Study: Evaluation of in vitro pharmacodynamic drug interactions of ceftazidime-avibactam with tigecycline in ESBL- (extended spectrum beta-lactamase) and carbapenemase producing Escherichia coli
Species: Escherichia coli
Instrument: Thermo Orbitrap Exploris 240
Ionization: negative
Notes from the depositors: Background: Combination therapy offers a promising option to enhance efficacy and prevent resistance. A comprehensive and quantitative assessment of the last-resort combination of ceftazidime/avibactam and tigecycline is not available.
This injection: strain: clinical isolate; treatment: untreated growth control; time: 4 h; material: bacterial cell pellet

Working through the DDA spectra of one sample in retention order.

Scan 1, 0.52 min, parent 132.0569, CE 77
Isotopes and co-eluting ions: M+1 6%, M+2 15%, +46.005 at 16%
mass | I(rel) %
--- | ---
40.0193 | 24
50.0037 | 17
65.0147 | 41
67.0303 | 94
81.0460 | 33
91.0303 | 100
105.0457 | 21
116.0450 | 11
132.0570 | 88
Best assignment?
The ion is C7H6N3-. Estimated probability 1.00.
Peak formulas, by exact mass: 40.0193 C2H2N-; 50.0037 C3N-; 65.0147 C3HN2-; 67.0303 C3H3N2-; 91.0303 C5H3N2-; 105.0457 C6H5N2-; 132.0570 precursor

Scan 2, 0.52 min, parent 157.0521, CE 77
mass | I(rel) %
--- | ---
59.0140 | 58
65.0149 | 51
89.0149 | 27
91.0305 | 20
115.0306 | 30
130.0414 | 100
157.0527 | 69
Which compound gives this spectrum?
Ion C8H5N4-, likely [M-H]- of C8H6N4; structure open. Estimated probability 0.92.
Peak formulas, by exact mass: 65.0149 C3HN2-; 91.0305 C5H3N2-; 130.0414 C7H4N3-; 157.0527 precursor
Structure candidates for C8H6N4 [M-H]-, most likely first: 5% [3-(cyanoamino)phenyl]cyanamide, N#CNc1cccc(NC#N)c1; 5% [2-(cyanoamino)phenyl]cyanamide, N#CNc1ccccc1NC#N; 5% quinoxaline-2,3-diimine, N=C1N=c2ccccc2=NC1=N; 4% [4-(cyanoamino)phenyl]cyanamide, N#CNc1ccc(NC#N)cc1; 81% something else

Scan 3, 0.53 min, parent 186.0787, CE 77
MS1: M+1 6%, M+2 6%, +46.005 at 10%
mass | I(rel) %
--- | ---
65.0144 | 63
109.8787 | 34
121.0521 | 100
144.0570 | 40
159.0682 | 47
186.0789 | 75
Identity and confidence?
Ion C9H8N5-, likely [M-H]- of C9H9N5; structure open. Estimated probability 0.95.
Peak formulas, by exact mass: 65.0144 C3HN2-; 121.0521 C5H5N4-; 144.0570 C8H6N3-; 159.0682 C8H7N4-; 186.0789 precursor

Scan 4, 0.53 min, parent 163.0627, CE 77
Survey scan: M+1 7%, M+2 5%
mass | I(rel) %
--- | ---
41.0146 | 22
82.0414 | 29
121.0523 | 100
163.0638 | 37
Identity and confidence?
Ion C7H7N4O-, likely [M-H]- of C7H8N4O; structure open. Estimated probability 0.91.
Peak formulas, by exact mass: 82.0414 C3H4N3-; 121.0523 C5H5N4-; 163.0638 precursor

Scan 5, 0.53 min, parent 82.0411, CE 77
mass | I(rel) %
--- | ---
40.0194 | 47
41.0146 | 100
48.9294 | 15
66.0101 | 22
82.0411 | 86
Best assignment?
The ion is C3H4N3-. Estimated probability 1.00.
Peak formulas, by exact mass: 40.0194 C2H2N-; 82.0411 precursor

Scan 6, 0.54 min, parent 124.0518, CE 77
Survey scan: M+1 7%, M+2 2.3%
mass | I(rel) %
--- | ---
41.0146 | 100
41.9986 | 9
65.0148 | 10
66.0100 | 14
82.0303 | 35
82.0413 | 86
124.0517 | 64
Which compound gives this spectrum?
The ion is C5H6N3O-. Estimated probability 1.00.
Peak formulas, by exact mass: 41.9986 CNO-; 65.0148 C3HN2-; 82.0303 C4H4NO-; 82.0413 C3H4N3-; 124.0517 precursor

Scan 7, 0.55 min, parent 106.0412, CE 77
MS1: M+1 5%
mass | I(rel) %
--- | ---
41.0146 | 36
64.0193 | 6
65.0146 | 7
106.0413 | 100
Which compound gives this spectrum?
Ion C5H4N3-, likely [M-H]- of C5H5N3; structure open. Estimated probability 0.90.
Peak formulas, by exact mass: 64.0193 C4H2N-; 65.0146 C3HN2-; 106.0413 precursor
Structure candidates for C5H5N3 [M-H]-, most likely first: 6% 5-ethynyl-1H-imidazol-2-amine, C#Cc1cnc(N)[nH]1; 4% CC(CC#N)=NC#N (in silico); 90% something else

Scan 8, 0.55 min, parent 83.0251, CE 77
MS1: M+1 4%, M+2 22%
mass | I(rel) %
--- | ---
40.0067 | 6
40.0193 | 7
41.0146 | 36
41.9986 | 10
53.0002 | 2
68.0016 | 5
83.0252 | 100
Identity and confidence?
Ion C3H3N2O-, likely [M-H]- of C3H4N2O; structure open. Estimated probability 0.98.
Peak formulas, by exact mass: 40.0193 C2H2N-; 41.9986 CNO-; 68.0016 C2N2O-•; 83.0252 precursor
Structure candidates for C3H4N2O [M-H]-, most likely first: 25% N-cyanoacetamide, CC(=O)NC#N; 75% something else

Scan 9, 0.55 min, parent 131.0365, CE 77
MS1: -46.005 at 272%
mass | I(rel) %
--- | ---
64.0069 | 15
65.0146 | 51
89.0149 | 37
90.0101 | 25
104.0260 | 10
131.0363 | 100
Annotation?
The ion is C6H3N4-. Likely class: Organonitrogen compounds. Estimated probability 1.00.
Peak formulas, by exact mass: 64.0069 C3N2-•; 65.0146 C3HN2-; 90.0101 C4N3-; 131.0363 precursor

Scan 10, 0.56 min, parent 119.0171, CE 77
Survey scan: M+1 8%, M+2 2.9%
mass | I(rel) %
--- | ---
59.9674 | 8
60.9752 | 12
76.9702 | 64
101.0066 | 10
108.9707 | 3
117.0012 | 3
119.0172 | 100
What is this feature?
Best ion formula, uncertain: C4H7O2S-. Estimated probability 0.51.
Peak formulas, by exact mass: 60.9752 CHOS-; 76.9702 CHO2S-; 101.0066 C4H5OS-; 119.0172 precursor

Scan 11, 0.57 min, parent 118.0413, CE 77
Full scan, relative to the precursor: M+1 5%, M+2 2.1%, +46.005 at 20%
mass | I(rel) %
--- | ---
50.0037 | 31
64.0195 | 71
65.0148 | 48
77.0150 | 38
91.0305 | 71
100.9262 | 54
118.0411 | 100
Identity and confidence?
Ion C6H4N3-, likely [M-H]- of C6H5N3; structure open. Estimated probability 0.98.
Peak formulas, by exact mass: 50.0037 C3N-; 64.0195 C4H2N-; 65.0148 C3HN2-; 77.0150 C4HN2-; 91.0305 C5H3N2-; 118.0411 precursor
Structure candidates for C6H5N3 [M-H]-, most likely first: 7% 5H-pyrrolo[2,3-b]pyrazine, c1cnc2[nH]ccc2n1; 5% propane-1,1,3-tricarbonitrile, N#CCCC(C#N)C#N; 3% Pyrazolopyrimidine, c1cnc2ccnn2c1; 85% something else

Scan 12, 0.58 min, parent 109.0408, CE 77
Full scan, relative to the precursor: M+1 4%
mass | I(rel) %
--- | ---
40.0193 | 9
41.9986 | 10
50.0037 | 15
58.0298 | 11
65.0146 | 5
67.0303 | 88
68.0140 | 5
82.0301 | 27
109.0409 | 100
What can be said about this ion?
Ion C5H5N2O-, likely [M-H]- of C5H6N2O; structure open. Estimated probability 0.99.
Peak formulas, by exact mass: 40.0193 C2H2N-; 41.9986 CNO-; 50.0037 C3N-; 65.0146 C3HN2-; 67.0303 C3H3N2-; 68.0140 C3H2NO-; 82.0301 C4H4NO-; 109.0409 precursor
Structure candidates for C5H6N2O [M-H]-, most likely first: 31% N-[(Z)-2-cyanoethenyl]acetamide, CC(=O)NC=CC#N; 8% N-(1-cyanoethenyl)acetamide, C=C(C#N)NC(C)=O; 61% something else
